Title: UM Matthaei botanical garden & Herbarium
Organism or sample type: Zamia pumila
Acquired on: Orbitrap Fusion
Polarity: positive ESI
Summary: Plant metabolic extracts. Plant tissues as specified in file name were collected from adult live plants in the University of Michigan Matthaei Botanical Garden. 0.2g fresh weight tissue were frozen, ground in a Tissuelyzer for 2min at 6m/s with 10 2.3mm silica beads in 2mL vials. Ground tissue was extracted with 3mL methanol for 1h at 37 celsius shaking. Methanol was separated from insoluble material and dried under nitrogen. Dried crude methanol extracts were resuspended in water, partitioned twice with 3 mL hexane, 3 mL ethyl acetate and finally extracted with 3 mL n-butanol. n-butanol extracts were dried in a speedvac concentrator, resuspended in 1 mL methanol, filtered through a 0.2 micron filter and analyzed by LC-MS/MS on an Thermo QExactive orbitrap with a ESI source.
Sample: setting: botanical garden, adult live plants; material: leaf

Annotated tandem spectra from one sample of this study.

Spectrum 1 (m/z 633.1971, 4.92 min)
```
123.044 ... 10 = C7H7O2+
135.044 ... 15 = C8H7O2+
139.039 ... 48 = C7H7O3+
163.039 ... 60 = C9H7O3+
181.086 ... 100 = C10H13O3+
221.080 ... 8 = C12H13O4+
273.076 ... 7 = C15H13O5+
283.060 ... 9 = C16H11O5+
301.070 ... 32 = C16H13O6+
301.106 ... 13 = C17H17O5+
325.107 ... 13 = C19H17O5+
329.102 ... 25 = C18H17O6+
341.102 ... 13 = C19H17O6+
343.117 ... 21 = C19H19O6+
463.139 ... 22 = C26H23O8+
481.148 ... 9 = C26H25O9+
543.327 ... 6
633.204 ... 8 = C34H33O12+ precursor
```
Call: C34H33O12+; most likely C34H32O12 as [M+H]+. No structure assigned.

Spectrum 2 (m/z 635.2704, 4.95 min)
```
138.091 ... 100 = C8H12NO+
181.097 ... 8 = C9H13N2O2+
261.087 ... 20 = C13H13N2O4+
305.113 ... 8 = C15H17N2O5+
307.129 ... 7 = C15H19N2O5+
398.171 ... 14 = C21H24N3O5+
426.203 ... 7 = C23H28N3O5+
444.213 ... 7 = C23H30N3O6+
452.181 ... 19 = C24H26N3O6+
454.198 ... 13 = C24H28N3O6+
470.192 ... 21 = C24H28N3O7+
472.208 ... 11 = C24H30N3O7+
480.176 ... 19 = C25H26N3O7+
482.192 ... 24 = C25H28N3O7+
589.265 ... 20 = C32H37N4O7+
607.275 ... 12 = C32H39N4O8+
617.260 ... 27 = C33H37N4O8+
635.270 ... 18 = C33H39N4O9+ precursor
```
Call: C33H39N4O9+; most likely C33H38N4O9 as [M+H]+. No structure assigned. Likely class: Tetrapyrroles and derivatives.

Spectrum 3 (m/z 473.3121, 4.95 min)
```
72.081 ... 13 = C4H10N+
100.112 ... 100 = C6H14N+
239.175 ... 13 = C13H23N2O2+
374.206 ... 16 = C20H28N3O4+
```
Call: C26H41N4O4+; most likely C26H40N4O4 as [M+H]+. No structure assigned.
Possible structures for C26H40N4O4 [M+H]+ (probability): CNC(CC(C)C)C(=O)NC1C(=O)NC(C(C)C)C(=O)NC=Cc2ccc(cc2)OC1C(C)C, p=0.09; CCC(C)C(NC)C(=O)NC1C(=O)NC(C(C)C)C(=O)NC=Cc2ccc(cc2)OC1C(C)C (in silico), p=0.07; none of these, p=0.84

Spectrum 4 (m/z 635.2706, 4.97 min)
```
120.081 ... 5 = C8H10N+
138.091 ... 100 = C8H12NO+
164.070 ... 8 = C9H10NO2+
166.086 ... 8 = C9H12NO2+
181.097 ... 11 = C9H13N2O2+
191.081 ... 6 = C10H11N2O2+
261.087 ... 18 = C13H13N2O4+
305.113 ... 6 = C15H17N2O5+
307.129 ... 8 = C15H19N2O5+
398.171 ... 8 = C21H24N3O5+
452.181 ... 10 = C24H26N3O6+
454.197 ... 7 = C24H28N3O6+
470.192 ... 14 = C24H28N3O7+
480.176 ... 10 = C25H26N3O7+
571.253 ... 4
589.266 ... 8 = C32H37N4O7+
617.260 ... 8 = C33H37N4O8+
```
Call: C33H39N4O9+; most likely C33H38N4O9 as [M+H]+. No structure assigned. Likely class: Tetrapyrroles and derivatives.

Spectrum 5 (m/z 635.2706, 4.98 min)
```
120.081 ... 5 = C8H10N+
138.091 ... 100 = C8H12NO+
164.071 ... 7 = C9H10NO2+
166.086 ... 8 = C9H12NO2+
181.097 ... 12 = C9H13N2O2+
191.081 ... 7 = C10H11N2O2+
261.087 ... 17 = C13H13N2O4+
305.113 ... 6 = C15H17N2O5+
307.128 ... 8 = C15H19N2O5+
398.172 ... 8 = C21H24N3O5+
452.181 ... 9 = C24H26N3O6+
454.197 ... 7 = C24H28N3O6+
470.192 ... 15 = C24H28N3O7+
472.208 ... 4 = C24H30N3O7+
480.175 ... 7 = C25H26N3O7+
571.254 ... 5 = C32H35N4O6+
589.264 ... 8 = C32H37N4O7+
617.259 ... 10 = C33H37N4O8+
```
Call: C33H39N4O9+; most likely C33H38N4O9 as [M+H]+. No structure assigned. Likely class: Tetrapyrroles and derivatives.

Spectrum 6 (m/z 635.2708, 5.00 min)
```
120.081 ... 6 = C8H10N+
138.091 ... 100 = C8H12NO+
164.070 ... 8 = C9H10NO2+
166.086 ... 6 = C9H12NO2+
181.097 ... 12 = C9H13N2O2+
191.082 ... 7 = C10H11N2O2+
261.087 ... 14 = C13H13N2O4+
305.113 ... 5 = C15H17N2O5+
307.129 ... 8 = C15H19N2O5+
398.171 ... 6 = C21H24N3O5+
452.182 ... 8 = C24H26N3O6+
454.196 ... 7 = C24H28N3O6+
470.192 ... 16 = C24H28N3O7+
472.206 ... 4 = C24H30N3O7+
480.176 ... 9 = C25H26N3O7+
571.251 ... 5
589.266 ... 10 = C32H37N4O7+
617.260 ... 8 = C33H37N4O8+
```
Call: C33H39N4O9+; most likely C33H38N4O9 as [M+H]+. No structure assigned. Likely class: Tetrapyrroles and derivatives.

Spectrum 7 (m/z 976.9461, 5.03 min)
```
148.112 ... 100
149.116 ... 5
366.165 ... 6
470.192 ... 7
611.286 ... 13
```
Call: No confident match or formula.

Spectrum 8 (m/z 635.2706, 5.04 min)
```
138.091 ... 100 = C8H12NO+
164.071 ... 8 = C9H10NO2+
166.086 ... 7 = C9H12NO2+
181.097 ... 11 = C9H13N2O2+
261.086 ... 15 = C13H13N2O4+
307.128 ... 11 = C15H19N2O5+
398.170 ... 12 = C21H24N3O5+
444.213 ... 7 = C23H30N3O6+
452.182 ... 12 = C24H26N3O6+
454.197 ... 11 = C24H28N3O6+
470.192 ... 27 = C24H28N3O7+
472.208 ... 8 = C24H30N3O7+
480.177 ... 17 = C25H26N3O7+
571.256 ... 9 = C32H35N4O6+
589.265 ... 24 = C32H37N4O7+
607.274 ... 10 = C32H39N4O8+
617.260 ... 30 = C33H37N4O8+
635.269 ... 18 = C33H39N4O9+ precursor
```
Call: C33H39N4O9+; most likely C33H38N4O9 as [M+H]+. No structure assigned. Likely class: Tetrapyrroles and derivatives.
